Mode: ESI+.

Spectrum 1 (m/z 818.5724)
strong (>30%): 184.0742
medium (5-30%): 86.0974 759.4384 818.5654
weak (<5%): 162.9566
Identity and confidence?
The ion is C47H81NO8P+. Class: Glycerophospholipids. It comes off at 8.2 min. Energy setting: 25.
Annotated peaks: 86.0974 C5H12N+ | 184.0742 C5H15NO4P+

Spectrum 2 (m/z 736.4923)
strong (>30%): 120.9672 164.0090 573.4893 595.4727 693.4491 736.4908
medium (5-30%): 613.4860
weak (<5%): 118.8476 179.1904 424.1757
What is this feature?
Ion C39H72NNaO8P+, likely [M+Na]+ of C39H72NO8P; structure open. Class: Glycerophospholipids. It comes off at 8.5 min. Energy setting: 25.
Annotated peaks: 164.0090 C2H8NNaO4P+ | 573.4893 C35H66NaO4+ | 595.4727 C37H64NaO4+ | 736.4908 C39H72NNaO8P+ precursor

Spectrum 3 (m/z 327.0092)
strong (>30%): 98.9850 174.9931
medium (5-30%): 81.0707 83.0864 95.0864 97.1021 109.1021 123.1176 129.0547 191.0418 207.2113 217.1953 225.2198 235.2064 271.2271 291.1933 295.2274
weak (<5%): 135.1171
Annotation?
The ion is C9H19Cl3O4P+. Class: Organic phosphoric acids and derivatives. It comes off at 6.8 min. Energy setting: 25.
Annotated peaks: 81.0707 C6H9+ | 83.0864 C6H11+ | 95.0864 C7H11+ | 97.1021 C7H13+ | 109.1021 C8H13+ | 123.1176 C9H15+

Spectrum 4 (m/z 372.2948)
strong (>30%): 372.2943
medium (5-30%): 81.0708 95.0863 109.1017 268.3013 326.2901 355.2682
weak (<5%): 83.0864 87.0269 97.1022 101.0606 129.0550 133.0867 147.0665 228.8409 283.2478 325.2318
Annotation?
Ion C21H42NO2S+, likely [M+H]+ of C21H41NO2S; structure open. Class: Carboxylic acids and derivatives. It comes off at 5.2 min. Energy setting: 25.
Annotated peaks: 81.0708 C6H9+ | 83.0864 C6H11+ | 87.0269 C4H7S+ | 95.0863 C7H11+ | 97.1022 C7H13+ | 101.0606 C5H9O2+ | 109.1017 C8H13+ | 268.3013 C18H38N+ | 283.2478 C18H35S+ | 326.2901 C20H40NS+ | 355.2682 C21H39O2S+ | 372.2943 C21H42NO2S+ precursor
Possible structures for C21H41NO2S [M+H]+ (probability): CCCCCCCCCCCCCCCCCC1NC(C(=O)O)CS1 (in silico) (22%) | something else (78%)

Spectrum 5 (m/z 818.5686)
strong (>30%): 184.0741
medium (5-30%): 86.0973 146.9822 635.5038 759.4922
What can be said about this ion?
The ion is C45H82NNaO8P+. Class: Glycerophospholipids. It comes off at 9.5 min. Energy setting: 25.
Annotated peaks: 86.0973 C5H12N+ | 146.9822 C2H5NaO4P+

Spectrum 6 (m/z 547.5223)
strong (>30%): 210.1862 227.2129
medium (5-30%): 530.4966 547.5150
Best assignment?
Ion C35H67N2O2+; neutral C35H66N2O2, RDBE 4; structure open. It comes off at 6.7 min. Energy setting: 25.
Annotated peaks: 210.1862 C13H24NO+ | 227.2129 C13H27N2O+ | 530.4966 C35H64NO2+

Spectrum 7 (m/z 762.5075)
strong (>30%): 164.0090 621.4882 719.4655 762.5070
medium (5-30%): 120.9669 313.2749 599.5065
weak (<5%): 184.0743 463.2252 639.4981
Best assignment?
Ion C41H74NNaO8P+, likely [M+Na]+ of C41H74NO8P; structure open. It comes off at 9.4 min. Energy setting: 25.
Annotated peaks: 164.0090 C2H8NNaO4P+ | 463.2252 C23H37NaO6P+ | 621.4882 C39H66NaO4+ | 719.4655 C39H69NaO8P+ | 762.5070 C41H74NNaO8P+ precursor

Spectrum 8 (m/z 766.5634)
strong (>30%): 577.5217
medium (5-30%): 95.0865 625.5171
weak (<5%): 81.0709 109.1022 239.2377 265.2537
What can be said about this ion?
Level 3: PG 34:1 | C40H77O10P | [M+NH4]+. It comes off at 9.2 min. Energy setting: 25.
Annotated peaks: 95.0865 C7H11+ | 577.5217 C37H69O4+

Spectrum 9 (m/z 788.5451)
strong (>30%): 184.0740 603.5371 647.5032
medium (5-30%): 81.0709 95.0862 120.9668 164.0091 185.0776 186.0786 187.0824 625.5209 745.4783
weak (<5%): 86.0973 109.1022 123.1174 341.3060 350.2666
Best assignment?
Fragments are those of a phosphatidylserine. Mass fits PS 36:2, C42H78NO10P, as [M+H]+. Only the total of carbons and double bonds is known. It comes off at 9.4 min. Energy setting: 25.
Annotated peaks: 81.0709 C6H9+ | 95.0862 C7H11+ | 109.1022 C8H13+ | 186.0786 C8H12NO4+ | 625.5209 C34H74O7P+

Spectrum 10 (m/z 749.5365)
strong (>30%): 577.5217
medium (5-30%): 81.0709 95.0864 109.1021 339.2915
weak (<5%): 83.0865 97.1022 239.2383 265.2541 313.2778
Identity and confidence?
Ion C40H78O10P+, likely [M+H]+ of C40H77O10P; structure open. Class: Glycerophospholipids. It comes off at 9.2 min. Energy setting: 25.
Annotated peaks: 81.0709 C6H9+ | 83.0865 C6H11+ | 95.0864 C7H11+ | 109.1021 C8H13+ | 239.2383 C16H31O+ | 339.2915 C21H39O3+ | 577.5217 C37H69O4+

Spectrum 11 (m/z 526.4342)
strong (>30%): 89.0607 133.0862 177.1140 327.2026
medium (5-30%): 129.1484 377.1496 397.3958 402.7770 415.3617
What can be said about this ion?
Ion C27H60NO8+, likely [M+NH4]+ of C27H56O8; structure open. It comes off at 5.4 min. Energy setting: 25.
Possible structures for C27H56O8 [M+NH4]+ (probability): CCCCCCCCCCCCCOCCOCCOCCOCCOCCOCCOCCO (19%) | CCCCCCCCCCCC(C)OCCOCCOCCOCCOCCOCCOCCO (in silico) (10%) | something else (71%)

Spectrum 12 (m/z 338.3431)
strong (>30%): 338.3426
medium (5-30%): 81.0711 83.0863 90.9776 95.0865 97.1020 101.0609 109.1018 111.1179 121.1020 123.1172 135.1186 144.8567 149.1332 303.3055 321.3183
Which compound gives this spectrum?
The ion is C22H44NO+. Class: Fatty Acyls. It comes off at 7.5 min. Energy setting: 25.
Annotated peaks: 81.0711 C6H9+ | 83.0863 C6H11+ | 95.0865 C7H11+ | 97.1020 C7H13+ | 109.1018 C8H13+ | 111.1179 C8H15+ | 121.1020 C9H13+ | 123.1172 C9H15+ | 135.1186 C10H15+ | 149.1332 C11H17+ | 321.3183 C22H41O+ | 338.3426 C22H44NO+ precursor

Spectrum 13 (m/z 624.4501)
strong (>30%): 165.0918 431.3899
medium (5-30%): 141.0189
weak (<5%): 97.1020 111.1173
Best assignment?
Ion C35H62NO8+, likely [M+NH4]+ of C35H58O8; structure open. It comes off at 6.1 min. Energy setting: 25.
Annotated peaks: 111.1173 C8H15+ | 141.0189 C6H5O4+ | 165.0918 C10H13O2+
Possible structures for C35H58O8 [M+NH4]+ (probability): Cc1c(C)c2c(c(C)c1OC1OC(C(=O)O)C(O)C(O)C1O)CCC(C)(CCCC(C)CCCC(C)CCCC(C)C)O2 (in silico) (21%) | something else (79%)

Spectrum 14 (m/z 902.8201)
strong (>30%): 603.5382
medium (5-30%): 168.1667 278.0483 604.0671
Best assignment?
Ion C57H108NO6+, likely [M+NH4]+ of C57H104O6; structure open. Class: Glycerolipids. It comes off at 6.4 min. Energy setting: 25.
Annotated peaks: 603.5382 C39H71O4+

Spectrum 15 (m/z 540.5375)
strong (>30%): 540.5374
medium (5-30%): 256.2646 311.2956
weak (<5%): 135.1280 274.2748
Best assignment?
The ion is C34H70NO3+. It comes off at 9.2 min. Energy setting: 25.
Annotated peaks: 256.2646 C16H34NO+ | 540.5374 C34H70NO3+ precursor

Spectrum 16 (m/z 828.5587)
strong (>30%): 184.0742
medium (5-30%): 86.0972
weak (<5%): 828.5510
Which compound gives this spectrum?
[M+H]+ of PC 40:9, C48H78NO8P (rule-based lipid annotation). It comes off at 7.2 min. Energy setting: 25.
Annotated peaks: 86.0972 C5H12N+ | 184.0742 C5H15NO4P+ | 828.5510 C48H79NO8P+ precursor

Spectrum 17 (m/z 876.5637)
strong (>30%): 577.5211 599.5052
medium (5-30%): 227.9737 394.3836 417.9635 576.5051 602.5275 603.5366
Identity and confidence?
Level 3: PI 36:4 | C45H79O13P | [M+NH4]+. Only the total of carbons and double bonds is known. It comes off at 7.3 min. Energy setting: 25.
Annotated peaks: 576.5051 C36H66NO4+

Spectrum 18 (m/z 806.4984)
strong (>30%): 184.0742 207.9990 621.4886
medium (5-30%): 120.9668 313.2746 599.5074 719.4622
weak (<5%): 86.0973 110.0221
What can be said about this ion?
[M+Na]+ of PS 36:4, C42H74NO10P. This ion alone may not settle the call. It comes off at 8.1 min. Energy setting: 25.
Annotated peaks: 207.9990 C3H8NNaO6P+

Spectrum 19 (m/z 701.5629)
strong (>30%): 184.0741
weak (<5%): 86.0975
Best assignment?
Lipid: SM 34:2;O2 (C39H77N2O6P, [M+H]+). Only the total of carbons and double bonds is known. It comes off at 7.8 min. Energy setting: 25.
Annotated peaks: 86.0975 C5H12N+ | 184.0741 C5H15NO4P+

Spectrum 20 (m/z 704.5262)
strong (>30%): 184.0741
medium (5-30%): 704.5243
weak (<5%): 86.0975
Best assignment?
Lipid: PC 30:1 (C38H74NO8P, [M+H]+). Sum composition; the individual chains are not resolved. It comes off at 7.8 min. Energy setting: 25.
Annotated peaks: 184.0741 C5H15NO4P+ | 704.5243 C38H75NO8P+ precursor

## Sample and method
Organism: Mus musculus
Acquired on: Thermo Q Exactive Plus Orbitrap
Study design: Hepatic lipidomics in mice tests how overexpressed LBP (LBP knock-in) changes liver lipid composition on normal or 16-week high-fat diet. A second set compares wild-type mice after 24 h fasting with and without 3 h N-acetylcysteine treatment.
This injection: treatment: normal diet; method: positive mode, reversed phase C18; material: liver; time: 16 weeks; genotype: wild type
Title: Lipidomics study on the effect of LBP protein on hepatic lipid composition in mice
